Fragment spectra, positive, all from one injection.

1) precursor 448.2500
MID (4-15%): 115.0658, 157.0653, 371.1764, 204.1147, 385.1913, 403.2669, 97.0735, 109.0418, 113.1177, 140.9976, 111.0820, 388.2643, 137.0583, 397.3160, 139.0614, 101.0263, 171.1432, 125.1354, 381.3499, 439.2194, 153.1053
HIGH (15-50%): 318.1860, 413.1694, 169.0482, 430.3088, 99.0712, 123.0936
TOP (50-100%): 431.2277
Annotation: No confident match or formula. Observed at 123 s.

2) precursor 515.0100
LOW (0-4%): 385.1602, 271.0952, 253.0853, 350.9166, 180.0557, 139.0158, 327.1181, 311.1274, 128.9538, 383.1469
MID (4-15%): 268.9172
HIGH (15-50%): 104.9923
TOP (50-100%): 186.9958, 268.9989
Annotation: No confident match or formula. Observed at 171 s.

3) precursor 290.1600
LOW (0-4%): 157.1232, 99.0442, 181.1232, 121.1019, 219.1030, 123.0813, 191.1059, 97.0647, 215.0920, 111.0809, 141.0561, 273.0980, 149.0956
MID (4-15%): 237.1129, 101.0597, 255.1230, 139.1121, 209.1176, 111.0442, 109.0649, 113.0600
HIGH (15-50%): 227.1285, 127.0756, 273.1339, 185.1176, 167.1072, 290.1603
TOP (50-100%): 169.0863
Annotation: C13H24NO6+; most likely C13H20O6 as [M+NH4]+. No structure assigned. Observed at 123 s.
Assigned peaks: m/z 290.1603 C13H24NO6+ (precursor); m/z 273.1339 C13H21O6+ (loss of NH3); m/z 255.1230 C13H19O5+ (loss of H2O + NH3); m/z 237.1129 C13H17O4+ (loss of 2 H2O + NH3); m/z 227.1285 C12H19O4+ (loss of CH5NO2); m/z 209.1176 C12H17O3+ (loss of CH7NO3); m/z 185.1176 C10H17O3+; m/z 169.0863 C9H13O3+; m/z 167.1072 C10H15O2+; m/z 139.1121 C9H15O+; m/z 127.0756 C7H11O2+; m/z 113.0600 C6H9O2+; m/z 111.0442 C6H7O2+; m/z 109.0649 C7H9O+; m/z 101.0597 C5H9O2+
Possible structures for C13H20O6 [M+NH4]+ (probability): 6,8-dioxotridecanedioic acid, O=C(O)CCCCC(=O)CC(=O)CCCCC(=O)O: 5%; CCC1CC(=O)OC(C)CC(=O)OC(C)CC(=O)O1: 3%; CC(C)(CC(=O)CC(=O)CC(C)(C)C(=O)O)C(=O)O (in silico): 3%; none of these: 89%

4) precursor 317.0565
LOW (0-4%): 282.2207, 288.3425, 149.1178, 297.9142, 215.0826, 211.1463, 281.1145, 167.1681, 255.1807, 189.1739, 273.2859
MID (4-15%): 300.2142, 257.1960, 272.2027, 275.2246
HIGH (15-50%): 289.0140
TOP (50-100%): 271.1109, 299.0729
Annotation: No confident match or formula. Observed at 133 s.

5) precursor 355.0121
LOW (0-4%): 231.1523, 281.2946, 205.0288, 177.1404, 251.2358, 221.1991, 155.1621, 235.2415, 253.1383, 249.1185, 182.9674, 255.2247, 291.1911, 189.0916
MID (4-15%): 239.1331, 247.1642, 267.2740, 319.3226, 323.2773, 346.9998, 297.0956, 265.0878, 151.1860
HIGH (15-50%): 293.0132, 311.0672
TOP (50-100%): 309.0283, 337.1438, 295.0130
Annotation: Unknown. Observed at 136 s.

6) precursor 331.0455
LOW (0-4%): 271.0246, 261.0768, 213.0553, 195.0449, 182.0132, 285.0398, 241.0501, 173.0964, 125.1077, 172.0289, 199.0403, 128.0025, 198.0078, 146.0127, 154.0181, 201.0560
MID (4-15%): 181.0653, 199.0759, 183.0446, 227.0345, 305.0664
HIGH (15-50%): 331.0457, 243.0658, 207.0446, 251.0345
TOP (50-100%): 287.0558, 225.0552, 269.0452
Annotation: The ion is best explained as C16H11O8+. Observed at 135 s.
Assigned peaks: m/z 331.0457 C16H11O8+ (precursor); m/z 287.0558 C15H11O6+ (loss of CO2); m/z 269.0452 C15H9O5+ (loss of CH2O3); m/z 243.0658 C14H11O4+ (loss of C2O4); m/z 227.0345 C13H7O4+; m/z 225.0552 C14H9O3+; m/z 199.0759 C13H11O2+; m/z 183.0446 C12H7O2+; m/z 181.0653 C13H9O+

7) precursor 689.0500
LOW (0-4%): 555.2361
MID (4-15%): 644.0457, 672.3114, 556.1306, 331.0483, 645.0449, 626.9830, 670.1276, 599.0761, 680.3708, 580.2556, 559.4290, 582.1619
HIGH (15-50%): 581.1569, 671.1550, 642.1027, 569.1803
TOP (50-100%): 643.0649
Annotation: Unknown. Observed at 131 s.

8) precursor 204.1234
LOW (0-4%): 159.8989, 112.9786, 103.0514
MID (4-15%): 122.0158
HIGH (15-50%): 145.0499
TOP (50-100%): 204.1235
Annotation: Ion formula C9H18NO4+; adduct and structure open. Observed at 151 s.
Assigned peaks: m/z 204.1235 C9H18NO4+ (precursor); m/z 145.0499 C6H9O4+ (loss of C3H9N)

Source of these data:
Source: Homo sapiens
Instrument: LTQ Velos ETD
Study design: Plasma lipidomics (LC-MS/MS) and metabolomics of patients with undiagnosed diseases and their family members, compared with a reference population of healthy individuals. Runs include blanks and NIST plasma and pooled QC samples across batches.
Preparation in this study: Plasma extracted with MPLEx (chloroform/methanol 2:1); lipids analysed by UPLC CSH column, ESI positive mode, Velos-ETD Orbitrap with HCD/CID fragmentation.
Method: LC-MS/MS lipidomics, positive mode
Material: blood plasma
Project: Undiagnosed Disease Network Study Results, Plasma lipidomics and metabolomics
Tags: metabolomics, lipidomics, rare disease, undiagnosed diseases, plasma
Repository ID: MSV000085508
